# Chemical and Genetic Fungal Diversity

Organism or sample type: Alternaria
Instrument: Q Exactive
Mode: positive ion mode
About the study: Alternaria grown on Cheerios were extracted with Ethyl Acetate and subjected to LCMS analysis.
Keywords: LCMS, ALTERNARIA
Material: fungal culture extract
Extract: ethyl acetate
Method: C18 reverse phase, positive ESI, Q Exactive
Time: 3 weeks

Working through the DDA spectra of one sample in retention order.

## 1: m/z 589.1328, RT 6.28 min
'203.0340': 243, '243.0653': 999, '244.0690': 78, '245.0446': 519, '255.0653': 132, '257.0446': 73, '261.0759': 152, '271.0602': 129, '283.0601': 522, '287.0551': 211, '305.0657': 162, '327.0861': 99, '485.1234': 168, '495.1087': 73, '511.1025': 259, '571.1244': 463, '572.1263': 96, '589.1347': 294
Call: Likely formula C31H24O12 ([M+H]+, ion C31H25O12+).
Fragment ions: 203.0340 C11H7O4+; 243.0653 C14H11O4+; 245.0446 C13H9O5+; 255.0653 C15H11O4+; 257.0446 C14H9O5+; 261.0759 C14H13O5+; 271.0602 C15H11O5+; 283.0601 C16H11O5+; 287.0551 C15H11O6+; 305.0657 C15H13O7+; 327.0861 C18H15O6+; 485.1234 C28H21O8+; 495.1087 C29H19O8+ (C2H6O4 lost); 511.1025 C29H19O9+ (C2H6O3 lost); 571.1244 C31H23O11+ (H2O lost); 589.1347 precursor

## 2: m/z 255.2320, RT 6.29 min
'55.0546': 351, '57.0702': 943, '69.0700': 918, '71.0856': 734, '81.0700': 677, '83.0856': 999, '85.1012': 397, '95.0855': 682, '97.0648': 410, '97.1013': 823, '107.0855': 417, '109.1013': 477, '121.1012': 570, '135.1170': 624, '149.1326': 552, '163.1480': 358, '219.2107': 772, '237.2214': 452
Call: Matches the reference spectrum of 16-hydroxypalmitic acid. Formula C16H32O3, ion [M+H-H2O]+, structure O=C(O)CCCCCCCCCCCCCCCO. Shorthand FA 16:0;O. Chain isomers are possible.
Fragment ions: 55.0546 C4H7+; 57.0702 C4H9+; 69.0700 C5H9+; 71.0856 C5H11+; 81.0700 C6H9+; 83.0856 C6H11+; 85.1012 C6H13+; 95.0855 C7H11+; 97.0648 C6H9O+; 97.1013 C7H13+; 107.0855 C8H11+; 109.1013 C8H13+; 121.1012 C9H13+; 135.1170 C10H15+; 219.2107 C16H27+ (2 H2O lost); 237.2214 C16H29O+ (H2O lost)

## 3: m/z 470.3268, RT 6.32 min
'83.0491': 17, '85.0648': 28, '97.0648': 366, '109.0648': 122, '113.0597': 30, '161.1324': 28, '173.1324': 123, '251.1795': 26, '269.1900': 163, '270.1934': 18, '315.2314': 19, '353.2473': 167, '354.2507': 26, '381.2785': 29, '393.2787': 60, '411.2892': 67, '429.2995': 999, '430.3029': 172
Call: The ion is C29H44NO4+. This ion alone may not settle the call.
Fragment ions: 97.0648 C6H9O+; 109.0648 C7H9O+; 173.1324 C13H17+; 269.1900 C19H25O+; 353.2473 C24H33O2+; 393.2787 C27H37O2+ (C2H7NO2 lost); 411.2892 C27H39O3+ (C2H5NO lost); 429.2995 C27H41O4+ (C2H3N lost)

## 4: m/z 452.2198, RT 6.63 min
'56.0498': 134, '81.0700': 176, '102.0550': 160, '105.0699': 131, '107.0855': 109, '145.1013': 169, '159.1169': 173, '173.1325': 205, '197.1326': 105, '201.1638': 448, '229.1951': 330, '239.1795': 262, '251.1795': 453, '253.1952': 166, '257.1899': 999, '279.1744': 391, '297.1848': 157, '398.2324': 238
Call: Likely formula C24H34ClNO5 ([M+H]+, ion C24H35ClNO5+). This ion alone may not settle the call.
Fragment ions: 56.0498 C3H6N+; 81.0700 C6H9+; 102.0550 C4H8NO2+; 105.0699 C8H9+; 107.0855 C8H11+; 145.1013 C11H13+; 159.1169 C12H15+; 173.1325 C13H17+; 197.1326 C15H17+; 201.1638 C15H21+; 229.1951 C17H25+; 239.1795 C18H23+; 251.1795 C19H23+; 253.1952 C19H25+; 257.1899 C18H25O+; 279.1744 C17H26ClN+•; 297.1848 C20H25O2+; 398.2324 C24H32NO4+ (H3ClO lost)

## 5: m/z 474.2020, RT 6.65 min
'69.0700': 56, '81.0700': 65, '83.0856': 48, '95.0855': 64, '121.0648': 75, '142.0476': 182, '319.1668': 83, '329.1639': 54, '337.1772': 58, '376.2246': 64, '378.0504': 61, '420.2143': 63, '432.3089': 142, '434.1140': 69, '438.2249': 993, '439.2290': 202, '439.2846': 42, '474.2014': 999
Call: Likely formula C24H34ClNO5 ([M+Na]+, ion C24H34ClNNaO5+).
Fragment ions: 69.0700 C5H9+; 81.0700 C6H9+; 83.0856 C6H11+; 95.0855 C7H11+; 121.0648 C8H9O+; 142.0476 C4H9NNaO3+; 329.1639 C19H27ClNaO+; 376.2246 C23H31NNaO2+ (CH3ClO3 lost); 438.2249 C24H33NNaO5+ (HCl lost); 474.2014 precursor

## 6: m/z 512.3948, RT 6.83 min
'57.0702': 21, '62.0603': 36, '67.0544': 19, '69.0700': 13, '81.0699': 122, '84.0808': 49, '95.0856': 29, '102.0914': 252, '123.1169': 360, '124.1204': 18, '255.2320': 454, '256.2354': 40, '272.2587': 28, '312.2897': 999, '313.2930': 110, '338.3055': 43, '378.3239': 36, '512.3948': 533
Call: Ion formula probably C29H54NO6+.
Fragment ions: 81.0699 C6H9+; 84.0808 C5H10N+; 102.0914 C5H12NO+; 123.1169 C9H15+; 255.2320 C16H31O2+; 312.2897 C19H38NO2+; 338.3055 C21H40NO2+; 512.3948 precursor

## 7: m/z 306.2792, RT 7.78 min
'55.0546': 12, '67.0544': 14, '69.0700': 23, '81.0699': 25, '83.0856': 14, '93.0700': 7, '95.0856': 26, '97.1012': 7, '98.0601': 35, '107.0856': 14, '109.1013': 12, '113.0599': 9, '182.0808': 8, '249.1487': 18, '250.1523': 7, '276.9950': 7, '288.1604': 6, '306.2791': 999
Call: The ion is C20H36NO+. May be an in-source fragment.
Fragment ions: 55.0546 C4H7+; 67.0544 C5H7+; 69.0700 C5H9+; 81.0699 C6H9+; 83.0856 C6H11+; 93.0700 C7H9+; 95.0856 C7H11+; 97.1012 C7H13+; 98.0601 C5H8NO+; 107.0856 C8H11+; 109.1013 C8H13+; 306.2791 precursor

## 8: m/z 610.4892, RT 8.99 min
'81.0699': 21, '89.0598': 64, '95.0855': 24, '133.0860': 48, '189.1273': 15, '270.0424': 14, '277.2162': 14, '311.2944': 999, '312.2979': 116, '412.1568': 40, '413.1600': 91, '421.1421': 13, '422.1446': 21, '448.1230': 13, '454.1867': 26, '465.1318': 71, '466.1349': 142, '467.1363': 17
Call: Likely formula C32H64O9 ([M+NH4]+, ion C32H68NO9+).
Structure candidates for C32H64O9 [M+NH4]+, most likely first: CCCCCCCCCCCCCCCCCC(=O)OCCOCCOCCOCCOCCOCCOCCO, p=49%; something else, p=51%
Fragment ions: 311.2944 C20H39O2+
